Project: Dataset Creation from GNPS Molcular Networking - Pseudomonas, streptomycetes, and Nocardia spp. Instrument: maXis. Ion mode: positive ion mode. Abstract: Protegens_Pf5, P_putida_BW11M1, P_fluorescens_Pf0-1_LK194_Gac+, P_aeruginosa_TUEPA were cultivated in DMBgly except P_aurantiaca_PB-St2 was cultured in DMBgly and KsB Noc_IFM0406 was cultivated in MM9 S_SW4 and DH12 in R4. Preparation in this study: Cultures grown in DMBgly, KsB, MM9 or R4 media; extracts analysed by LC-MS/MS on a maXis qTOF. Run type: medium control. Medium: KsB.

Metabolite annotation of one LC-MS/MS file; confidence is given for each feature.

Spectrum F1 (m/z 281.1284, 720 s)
141.1023 (129), 206.0839 (52), 219.0922 (91, C15H11N2+ (loss of C2H6O2)), 220.0999 (392, C15H12N2+•), 221.1032 (59), 233.1073 (57, C16H13N2+ (loss of CH4O2)), 235.1235 (999, C16H15N2+ (loss of CH2O2)), 236.1267 (173), 253.1340 (279, C16H17N2O+ (loss of CO)), 281.1289 (110, precursor)
Assignment: C17H17N2O2+; most likely C17H16N2O2 as [M+H]+. No structure assigned.

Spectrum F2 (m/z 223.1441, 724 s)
107.0603 (102, C6H7N2+), 108.0682 (103, C6H8N2+•), 109.0760 (300, C6H9N2+), 121.0762 (356, C7H9N2+), 135.0918 (239, C8H11N2+ (loss of C4H8O2)), 177.1390 (837, C11H17N2+ (loss of CH2O2)), 178.1422 (127), 187.1234 (163, C12H15N2+ (loss of 2 H2O)), 205.1339 (999, C12H17N2O+ (loss of H2O)), 206.1370 (151)
Assignment: Ion formula probably C12H19N2O2+.

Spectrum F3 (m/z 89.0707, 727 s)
65.0387 (121), 65.9637 (21), 70.0657 (80), 72.0445 (999, C3H6NO+ (loss of NH3)), 72.9369 (30), 72.9989 (23), 73.0483 (49)
Assignment: C3H9N2O+; most likely C3H8N2O as [M+H]+. No structure assigned.
Chance of each structure for C3H8N2O [M+H]+: 1,1-Dimethylurea, CN(C)C(N)=O 0.27 | beta-alaninamide, NCCC(N)=O 0.05 | not listed 0.68

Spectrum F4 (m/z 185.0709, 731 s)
69.0698 (28), 70.0653 (26), 86.0963 (28), 91.0544 (66, C7H7+ (loss of C4H2N2O)), 118.0649 (41, C8H8N+ (loss of C3HNO)), 140.0507 (35, C10H6N+ (loss of CH3NO)), 157.0765 (44, C10H9N2+ (loss of CO)), 167.0611 (218, C11H7N2+ (loss of H2O)), 168.0643 (29), 185.0714 (999, precursor)
Assignment: C11H9N2O+; most likely C11H8N2O as [M+H]+. No structure assigned.

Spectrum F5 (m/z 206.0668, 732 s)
84.9600 (66), 88.0217 (999, C3H6NS+), 89.0247 (42), 91.0546 (51, C7H7+), 105.0704 (35), 119.9939 (52, C3H6NS2+ (loss of C5H10O)), 120.0809 (343, C8H10N+ (loss of H6OS2)), 122.0095 (127, C3H8NS2+ (loss of C5H8O)), 123.0808 (36), 131.0018 (43)
Assignment: C8H16NOS2+; most likely C8H15NOS2 as [M+H]+. No structure assigned.

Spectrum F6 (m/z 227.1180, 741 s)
82.0654 (44, C5H8N+), 86.0604 (29, C4H8NO+), 86.0969 (82), 181.0974 (16), 184.1003 (36, C12H12N2+•), 199.1237 (225, C13H15N2+ (loss of CO)), 200.1259 (31), 209.0604 (18), 210.0954 (38), 227.1183 (999, precursor)
Assignment: Ion formula C14H15N2O+; adduct and structure open.

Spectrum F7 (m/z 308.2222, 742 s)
219.1498 (22), 262.2171 (42, C17H28NO+ (loss of CH2O2)), 289.2285 (19), 290.2121 (560, C18H28NO2+ (loss of H2O)), 291.2157 (117), 292.2233 (17), 308.2227 (999, precursor)
Assignment: C18H30NO3+; most likely C18H29NO3 as [M+H]+. No structure assigned.
Chance of each structure for C18H29NO3 [M+H]+: 1-hydroxy-12-(5-hydroxy-6-methylpyridin-2-yl)dodecan-6-one, Cc1nc(CCCCCCC(=O)CCCCCO)ccc1O 0.06 | 12-(4-hydroxyanilino)dodecanoic acid, O=C(O)CCCCCCCCCCCNc1ccc(O)cc1 0.04 | O=C(O)CC1(CN2CC3(CCCCC3)CC2=O)CCCCC1 0.03 | not listed 0.87

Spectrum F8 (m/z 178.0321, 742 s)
56.9649 (35), 91.0544 (40, C7H7+ (loss of C2HNOS)), 107.0493 (391, C7H7O+ (loss of C2HNS)), 123.0267 (108, C7H7S+ (loss of C2HNO)), 125.0197 (34), 131.0013 (51), 134.0603 (31, C8H8NO+ (loss of CS)), 151.0217 (337, C8H7OS+ (loss of HCN)), 161.0175 (120), 178.0326 (999, precursor)
Assignment: Ion formula C9H8NOS+; adduct and structure open.

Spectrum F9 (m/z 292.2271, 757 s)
120.0809 (152, C8H10N+), 144.0810 (27, C10H10N+), 171.0921 (25), 182.0603 (18), 222.1283 (31), 246.2221 (44, C17H28N+ (loss of CH2O2)), 274.2171 (403, C18H28NO+ (loss of H2O)), 275.2206 (85), 290.2122 (24), 292.2276 (999, precursor)
Assignment: C18H30NO2+; most likely C18H29NO2 as [M+H]+. No structure assigned.

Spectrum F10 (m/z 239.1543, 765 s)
181.0764 (15, C12H9N2+ (loss of C4H10)), 182.0842 (230, C12H10N2+•), 183.0883 (32), 195.0920 (12, C13H11N2+ (loss of C3H8)), 196.0995 (6), 239.1548 (999, precursor)
Assignment: Ion formula C16H19N2+; adduct and structure open.

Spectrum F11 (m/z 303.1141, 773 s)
77.0056 (105), 230.0970 (98, C17H12N+ (loss of C2H3NO2)), 242.0853 (54), 257.1081 (999, C18H13N2+ (loss of CH2O2)), 258.1115 (191), 263.2046 (162), 275.1185 (653, C18H15N2O+ (loss of CO)), 276.1217 (148), 285.1035 (41, C19H13N2O+ (loss of H2O)), 303.1140 (129, precursor)
Assignment: C19H15N2O2+; most likely C19H14N2O2 as [M+H]+. No structure assigned.
Chance of each structure for C19H14N2O2 [M+H]+: 1-(2-methylphenyl)-9H-pyrido[3,4-b]indole-3-carboxylic acid, Cc1ccccc1-c1nc(C(=O)O)cc2c1[nH]c1ccccc12 0.34 | 1-(3-methylphenyl)-9H-pyrido[3,4-b]indole-3-carboxylic acid, Cc1cccc(-c2nc(C(=O)O)cc3c2[nH]c2ccccc23)c1 0.18 | 1-(4-methylphenyl)-9H-pyrido[3,4-b]indole-3-carboxylic acid, Cc1ccc(-c2nc(C(=O)O)cc3c2[nH]c2ccccc23)cc1 0.15 | 1-benzyl-9H-pyrido[3,4-b]indole-3-carboxylic acid, O=C(O)c1cc2c([nH]c3ccccc32)c(Cc2ccccc2)n1 0.05 | 6-methyl-4-phenyl-9H-pyrido[3,4-b]indole-3-carboxylic acid, Cc1ccc2[nH]c3cnc(C(=O)O)c(-c4ccccc4)c3c2c1 0.03 | not listed 0.25

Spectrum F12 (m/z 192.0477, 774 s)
70.0652 (119), 98.0603 (97), 107.0494 (490, C7H7O+ (loss of C3H3NS)), 108.0526 (31), 118.0417 (15), 123.0265 (78, C7H7S+ (loss of C3H3NO)), 151.0215 (270, C8H7OS+ (loss of C2H3N)), 152.0246 (23), 161.0172 (125), 192.0482 (999, precursor)
Assignment: Ion formula C10H10NOS+; adduct and structure open.

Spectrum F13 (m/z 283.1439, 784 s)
130.0657 (33), 181.0764 (24), 182.0847 (101, C12H10N2+•), 195.0919 (71, C13H11N2+ (loss of C4H8O2)), 237.1391 (999, C16H17N2+ (loss of CH2O2)), 238.1430 (169), 255.1497 (54, C16H19N2O+ (loss of CO)), 265.1353 (22), 283.1446 (72, precursor)
Assignment: C17H19N2O2+; most likely C17H18N2O2 as [M+H]+. No structure assigned.
Chance of each structure for C17H18N2O2 [M+H]+: CC12CCC(C(=O)O)(c3nc4ccccc4nc31)C2(C)C 0.50 | 4-pentyl-9H-pyrido[3,4-b]indole-3-carboxylic acid, CCCCCc1c(C(=O)O)ncc2[nH]c3ccccc3c12 0.03 | CCCCCc1nc(C(=O)O)cc2c1[nH]c1ccccc12 (in silico) 0.03 | not listed 0.44

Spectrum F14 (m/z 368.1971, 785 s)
105.0703 (241, C8H9+), 154.0740 (999, C7H10N2O2+•), 188.1445 (259, C13H18N+), 196.1129 (219, C14H14N+), 211.1444 (355, C11H19N2O2+), 243.1496 (254, C15H19N2O+), 281.1164 (437, C16H15N3O2+•), 282.1239 (585, C16H16N3O2+ (loss of C5H10O)), 300.1356 (316, C16H18N3O3+ (loss of C5H8)), 350.1880 (556, C21H24N3O2+ (loss of H2O))
Assignment: Ion formula C21H26N3O3+; adduct and structure open.

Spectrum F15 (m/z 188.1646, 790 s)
57.0696 (373, C4H9+), 62.0601 (999, C2H8NO+), 67.0541 (217, C5H7+), 70.0650 (90, C4H8N+), 81.0702 (92, C6H9+), 109.1012 (208, C8H13+ (loss of C2H9NO2)), 127.1121 (160, C8H15O+ (loss of C2H7NO)), 131.0019 (113), 170.1534 (102, C10H20NO+ (loss of H2O)), 171.1388 (122, C10H19O2+ (loss of NH3))
Assignment: Ion formula C10H22NO2+; adduct and structure open. Likely class: Organonitrogen compounds.

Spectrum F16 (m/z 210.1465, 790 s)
70.0651 (999, C4H8N+), 72.0443 (87, C3H6NO+), 84.9597 (53), 86.0965 (450, C5H12N+), 98.0602 (330, C5H8NO+), 114.0914 (221, C6H12NO+ (loss of C4H9NaO)), 138.1279 (151, C9H16N+ (loss of CH5NaO2)), 154.0741 (60), 183.1501 (205), 194.1181 (51)
Assignment: C10H21NNaO2+; most likely C10H21NO2 as [M+Na]+. No structure assigned. Another ion of the same compound would help confirm this.

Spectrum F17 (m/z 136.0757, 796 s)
65.0385 (72, C5H5+ (loss of C3H5NO)), 91.0544 (999, C7H7+ (loss of CH3NO)), 92.0497 (193, C6H6N+ (loss of C2H4O)), 94.0653 (118, C6H8N+ (loss of C2H2O)), 105.0450 (26), 117.0576 (193, C8H7N+•), 118.0652 (930, C8H8N+ (loss of H2O)), 119.0686 (79), 120.0446 (209, C7H6NO+ (loss of CH4)), 136.0758 (44, precursor)
Assignment: Ion formula C8H10NO+; adduct and structure open. Likely class: Organooxygen compounds.

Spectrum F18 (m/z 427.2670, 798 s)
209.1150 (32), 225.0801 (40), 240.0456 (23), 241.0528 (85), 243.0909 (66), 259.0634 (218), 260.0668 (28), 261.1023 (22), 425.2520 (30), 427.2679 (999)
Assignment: No annotation.

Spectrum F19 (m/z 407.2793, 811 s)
197.1328 (285, C15H17+), 213.1644 (438, C16H21+), 243.1387 (330), 307.2427 (780, C23H31+), 317.2274 (288, C24H29+ (loss of H10O5)), 325.2537 (338, C23H33O+ (loss of CH6O4)), 335.2379 (708, C24H31O+ (loss of H8O4)), 336.2411 (208), 353.2484 (999, C24H33O2+ (loss of 3 H2O)), 354.2517 (303)
Assignment: Tentative: 3-alpha-7-beta-12-keto (C24H38O5, [M+H]+), C1C(=O)C2(C)C(C(C)CCC(=O)O)CCC2C2C(O)CC3CC(O)CCC3(C)C12, or a close isomer.

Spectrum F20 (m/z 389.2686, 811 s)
132.1027 (351), 197.1320 (406, C15H17+), 221.1241 (653), 227.1434 (429, C16H19O+), 235.1482 (425), 284.1094 (373), 307.2428 (530, C23H31+ (loss of CH6O4)), 317.2274 (446, C24H29+ (loss of H8O4)), 335.2376 (999, C24H31O+ (loss of 3 H2O)), 353.2488 (574, C24H33O2+ (loss of 2 H2O))
Assignment: Ion formula C24H37O4+; adduct and structure open. Likely class: Steroids and steroid derivatives.
Chance of each structure for C24H36O4 [M+H]+: 3,12-Diketocholanic acid, CC(CCC(=O)O)C1CCC2C3CCC4CC(=O)CCC4(C)C3CC(=O)C12C 0.22 | 9(11),(5beta)-Cholenic acid-3alpha-ol-12-one, CC(CCC(=O)O)C1CCC2C3CCC4CC(O)CCC4(C)C3=CC(=O)C12C 0.09 | 3alpha-Hydroxy-12-oxo-5beta-chol-8(14)-en-24-oic Acid, CC(CCC(=O)O)C1CCC2=C3CCC4CC(O)CCC4(C)C3CC(=O)C21C 0.04 | not listed 0.65

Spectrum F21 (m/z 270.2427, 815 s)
58.0648 (27, C3H8N+), 86.0601 (35, C4H8NO+), 105.0699 (26, C8H9+), 114.0917 (357, C6H12NO+), 115.0950 (26), 131.0016 (126), 149.0124 (60), 177.0076 (52), 255.2118 (44), 270.2436 (999, precursor)
Assignment: Ion formula C16H32NO2+; adduct and structure open.

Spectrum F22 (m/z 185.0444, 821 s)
60.0445 (64), 81.0700 (105), 85.0286 (316, C4H5O2+), 92.9972 (440), 95.0130 (138, C5H3O2+ (loss of C3H6O3)), 109.0287 (42, C6H5O2+ (loss of C2H4O3)), 120.9922 (466), 125.0237 (60, C6H5O3+ (loss of C2H4O2)), 153.0187 (999, C7H5O4+ (loss of CH4O)), 154.0220 (73)
Assignment: C8H9O5+; most likely C8H8O5 as [M+H]+. No structure assigned.
Chance of each structure for C8H8O5 [M+H]+: dimethyl furan-2,4-dicarboxylate, COC(=O)c1coc(C(=O)OC)c1 0.06 | dimethyl furan-3,4-dicarboxylate, COC(=O)c1cocc1C(=O)OC 0.05 | methyl (2Z)-2-(3-methoxy-5-oxofuran-2-ylidene)acetate, COC(=O)C=C1OC(=O)C=C1OC 0.04 | not listed 0.85

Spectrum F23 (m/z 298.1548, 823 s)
130.0653 (315, C9H8N+), 143.0730 (124, C10H9N+•), 144.0809 (609, C10H10N+), 171.0915 (145, C11H11N2+), 182.0604 (999, C12H8NO+), 183.0634 (143), 199.0869 (460, C12H11N2O+ (loss of C5H9NO)), 225.1397 (153, C15H17N2+ (loss of C2H3NO2)), 253.1347 (176, C16H17N2O+ (loss of CH3NO)), 298.1553 (276, precursor)
Assignment: C17H20N3O2+; most likely C17H19N3O2 as [M+H]+. No structure assigned.
Chance of each structure for C17H19N3O2 [M+H]+: CC(C)C1NC(=O)C2Cc3c([nH]c4ccccc34)CN2C1=O 0.38 | CCCN1CC(=O)N2Cc3[nH]c4ccccc4c3CC2C1=O 0.18 | not listed 0.44

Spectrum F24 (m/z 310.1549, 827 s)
131.0023 (89), 144.0813 (177, C10H10N+), 156.0812 (136, C11H10N+), 158.0970 (281, C11H12N+), 196.0760 (999, C13H10NO+), 197.0791 (149), 213.1028 (129, C13H13N2O+ (loss of C5H7NO)), 290.2114 (85), 308.1401 (83), 310.1558 (281, precursor)
Assignment: C18H20N3O2+; most likely C18H19N3O2 as [M+H]+. No structure assigned. Likely class: Indoles and derivatives.
Chance of each structure for C18H19N3O2 [M+H]+: CC1c2[nH]c3ccccc3c2CC2C(=O)N3CCCC3C(=O)N21 0.52 | C=CCN1CC(=O)N2C(Cc3c([nH]c4ccccc34)C2C)C1=O 0.06 | not listed 0.42

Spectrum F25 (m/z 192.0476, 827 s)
70.0651 (300), 98.0603 (221), 103.0546 (80, C8H7+ (loss of C2H3NOS)), 130.0658 (98, C9H8N+ (loss of CH2OS)), 134.0188 (121, C8H6S+•), 147.0268 (366, C9H7S+ (loss of CH3NO)), 153.0185 (68), 174.0376 (999, C10H8NS+ (loss of H2O)), 175.0410 (118), 176.0337 (49)
Assignment: C10H10NOS+; most likely C10H9NOS as [M+H]+. No structure assigned.

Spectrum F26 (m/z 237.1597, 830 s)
107.0606 (38), 109.0761 (161, C6H9N2+), 121.0761 (149, C7H9N2+), 135.0921 (141, C8H11N2+), 149.1078 (69, C9H13N2+ (loss of C4H8O2)), 191.1547 (850, C12H19N2+ (loss of CH2O2)), 192.1583 (117), 201.1393 (69, C13H17N2+ (loss of 2 H2O)), 219.1497 (999, C13H19N2O+ (loss of H2O)), 220.1530 (145)
Assignment: C13H21N2O2+; most likely C13H20N2O2 as [M+H]+. No structure assigned.

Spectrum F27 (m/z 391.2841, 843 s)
199.1485 (89, C15H19+), 207.1386 (109, C13H19O2+), 213.1643 (221, C16H21+), 227.1800 (69, C17H23+), 241.1958 (103, C18H25+), 261.1855 (71, C17H25O2+), 319.2427 (118, C24H31+ (loss of H8O4)), 337.2533 (211, C24H33O+ (loss of 3 H2O)), 355.2640 (999, C24H35O2+ (loss of 2 H2O)), 356.2676 (260)
Assignment: Neutral formula C24H40O5 ([M+H-H2O]+); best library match cholic acid, SMILES CC(CCC(=O)O)C1CCC2C3C(O)CC4CC(O)CCC4(C)C3CC(O)C12C. Class: Steroids and steroid derivatives.

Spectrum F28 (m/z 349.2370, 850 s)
187.1126 (484, C13H15O+), 213.1279 (354), 217.0975 (179), 253.1958 (317, C19H25+ (loss of C2H8O4)), 295.2063 (999, C21H27O+ (loss of 3 H2O)), 296.2093 (258), 297.2213 (200), 313.2170 (418, C21H29O2+ (loss of 2 H2O)), 331.2277 (332, C21H31O3+ (loss of H2O)), 349.2382 (590, precursor)
Assignment: C21H33O4+; most likely C21H32O4 as [M+H]+. No structure assigned.
Chance of each structure for C21H32O4 [M+H]+: CC(=O)C1(O)CCC2C3CCC4CC(O)CCC4(C)C3C(=O)CC21C 0.32 | CC(=O)C1CC(O)C2C3CC=C4CC(O)CCC4(C)C3C(O)CC12C 0.10 | 16alpha,17alpha-dihydroxypregnenolone, CC(=O)C1(O)C(O)CC2C3CC=C4CC(O)CCC4(C)C3CCC21C 0.08 | CC(=O)C1(OO)CCC2C3CC=C4CC(O)CCC4(C)C3CCC21C 0.04 | CC(=O)C1CCC2C3C(=O)CC4CC(O)CCC4(C)C3C(O)CC12C 0.04 | not listed 0.42

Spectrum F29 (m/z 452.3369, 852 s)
73.0286 (660, C3H5O2+), 89.0597 (819), 209.1333 (291, C16H17+), 213.1649 (319, C16H21+), 227.1432 (256, C16H19O+), 227.1802 (287, C17H23+), 319.2425 (508, C24H31+), 337.2531 (942, C24H33O+), 398.3056 (999, C26H40NO2+ (loss of 3 H2O)), 399.3094 (352)
Assignment: C26H46NO5+; most likely C26H45NO5 as [M+H]+. No structure assigned.
Chance of each structure for C26H45NO5 [M+H]+: CC(CCC(=O)OCCN)C1CCC2C3C(O)CC4CC(O)CCC4(C)C3CC(O)C12C 0.14 | CC(CCC(=O)NCCO)C1CCC2C3C(O)CC4CC(O)CCC4(C)C3CC(O)C12C (in silico) 0.03 | not listed 0.83

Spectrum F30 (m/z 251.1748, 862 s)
122.0840 (32), 123.0918 (80, C7H11N2+), 135.0917 (40), 205.1703 (363, C13H21N2+ (loss of CH2O2)), 206.1737 (47), 208.1086 (141), 215.1549 (36), 233.1655 (999, C14H21N2O+ (loss of H2O)), 234.1688 (161), 251.1761 (155, precursor)
Assignment: C14H23N2O2+; most likely C14H22N2O2 as [M+H]+. No structure assigned.

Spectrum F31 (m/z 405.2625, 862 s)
195.1151 (352), 211.1459 (391), 218.1212 (362), 243.1386 (505, C16H19O2+), 251.1797 (293), 253.1956 (419, C19H25+), 333.2226 (383, C24H29O+ (loss of H8O4)), 351.2327 (999, C24H31O2+ (loss of 3 H2O)), 369.2428 (480, C24H33O3+ (loss of 2 H2O)), 403.2313 (329)
Assignment: Ion formula C24H37O5+; adduct and structure open. Likely class: Steroids and steroid derivatives.
Chance of each structure for C24H36O5 [M+H]+: 7beta-hydroxy-3,12-dioxo-5beta-cholan-24-oate, CC(CCC(=O)O)C1CCC2C3C(O)CC4CC(=O)CCC4(C)C3CC(=O)C12C 0.15 | CC(CCC(=O)O)C1CC(=O)C2=C3CCC4CC(O)CCC4(C)C3CC(O)C21C 0.09 | 3alpha,12alpha-Dihydroxy-6-oxo-5beta-chol-7-en-24-oic Acid, CC(CCC(=O)O)C1CCC2C3=CC(=O)C4CC(O)CCC4(C)C3CC(O)C21C 0.07 | not listed 0.69

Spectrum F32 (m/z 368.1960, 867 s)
139.0868 (153, C7H11N2O+), 154.0738 (999, C7H10N2O2+•), 167.0825 (145, C8H11N2O2+), 225.1393 (131, C15H17N2+), 243.1503 (164, C15H19N2O+), 281.1163 (235, C16H15N3O2+•), 282.1245 (638, C16H16N3O2+ (loss of C5H10O)), 300.1352 (425, C16H18N3O3+ (loss of C5H8)), 350.1874 (298, C21H24N3O2+ (loss of H2O)), 351.1894 (137)
Assignment: Ion formula C21H26N3O3+; adduct and structure open.

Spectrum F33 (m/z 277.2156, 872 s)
67.0542 (442, C5H7+), 81.0696 (999, C6H9+), 93.0700 (562, C7H9+), 95.0852 (564, C7H11+), 107.0855 (497, C8H11+), 229.0751 (639), 236.0829 (573), 253.1118 (509), 269.1073 (791), 277.2166 (637, precursor)
Assignment: Ion formula C18H29O2+; adduct and structure open.

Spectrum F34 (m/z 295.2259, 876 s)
67.0542 (794, C5H7+), 71.0855 (757, C5H11+), 81.0701 (999, C6H9+), 83.0856 (614, C6H11+), 93.0701 (721, C7H9+), 95.0857 (807, C7H11+), 97.1014 (645, C7H13+), 99.0808 (589, C6H11O+), 107.0856 (739, C8H11+), 277.2168 (813, C18H29O2+ (loss of H2O))
Assignment: Ion formula C18H31O3+; adduct and structure open.

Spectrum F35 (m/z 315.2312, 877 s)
81.0700 (592, C6H9+), 85.0650 (559, C5H9O+), 93.0698 (441, C7H9+), 95.0857 (485, C7H11+), 109.1013 (591, C8H13+), 197.1327 (457, C15H17+), 215.1435 (683, C15H19O+), 223.1488 (850), 229.1592 (491, C16H21O+ (loss of C5H10O)), 297.2221 (999, C21H29O+ (loss of H2O))
Assignment: Ion formula C21H31O2+; adduct and structure open.

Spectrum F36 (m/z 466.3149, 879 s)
73.0284 (316), 89.0597 (369), 209.1328 (326, C16H17+), 213.1641 (234, C16H21+), 227.1436 (346, C16H19O+), 319.2426 (584, C24H31+), 337.2533 (999, C24H33O+), 338.2564 (270), 412.2852 (825, C26H38NO3+ (loss of 3 H2O)), 413.2886 (257)
Assignment: [M+H]+ of C26H43NO6. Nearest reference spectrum glycocholic acid, CC(CCC(=O)NCC(=O)O)C1CCC2C3C(O)CC4CC(O)CCC4(C)C3CC(O)C12C; the fit is partial, so an isomer is as likely.

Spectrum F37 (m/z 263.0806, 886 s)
120.0809 (31), 190.0648 (25), 216.0687 (23), 217.0763 (49, C15H9N2+ (loss of CH2O2)), 222.1245 (107), 245.0715 (864, C16H9N2O+ (loss of H2O)), 246.0750 (194), 263.0819 (999, precursor)
Assignment: C16H11N2O2+; most likely C16H10N2O2 as [M+H]+. No structure assigned.
Chance of each structure for C16H10N2O2 [M+H]+: 5,12-dihydroquinolino[4,3-b]quinoline-6,7-dione, O=c1[nH]c2ccccc2c2[nH]c3ccccc3c(=O)c12 0.10 | 5,8-dihydroquinolino[3,4-c]quinoline-6,7-dione, O=c1[nH]c2ccccc2c2c1c(=O)[nH]c1ccccc12 0.08 | 6H-indolo[2,3-b]quinoline-4-carboxylic acid, O=C(O)c1cccc2cc3c(nc12)[nH]c1ccccc13 0.05 | not listed 0.77

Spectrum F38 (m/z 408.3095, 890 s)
100.0758 (228, C5H10NO+), 199.1485 (261, C15H19+), 209.1327 (431, C16H17+), 213.1641 (330, C16H21+), 227.1435 (456), 227.1798 (207), 319.2425 (621, C24H31+ (loss of H11NO4)), 337.2530 (999, C24H33O+ (loss of H9NO3)), 338.2566 (266), 354.2796 (735, C24H36NO+ (loss of 3 H2O))
Assignment: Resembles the [M+H]+ spectrum of glycocholic acid (CC(CCC(=O)NCC(=O)O)C1CCC2C3C(O)CC4CC(O)CCC4(C)C3CC(O)C12C, m/z 466.3163); the precursor differs by -C2H2O2. Likely C24H41NO4, observed as [M+H]+. The link is tentative.
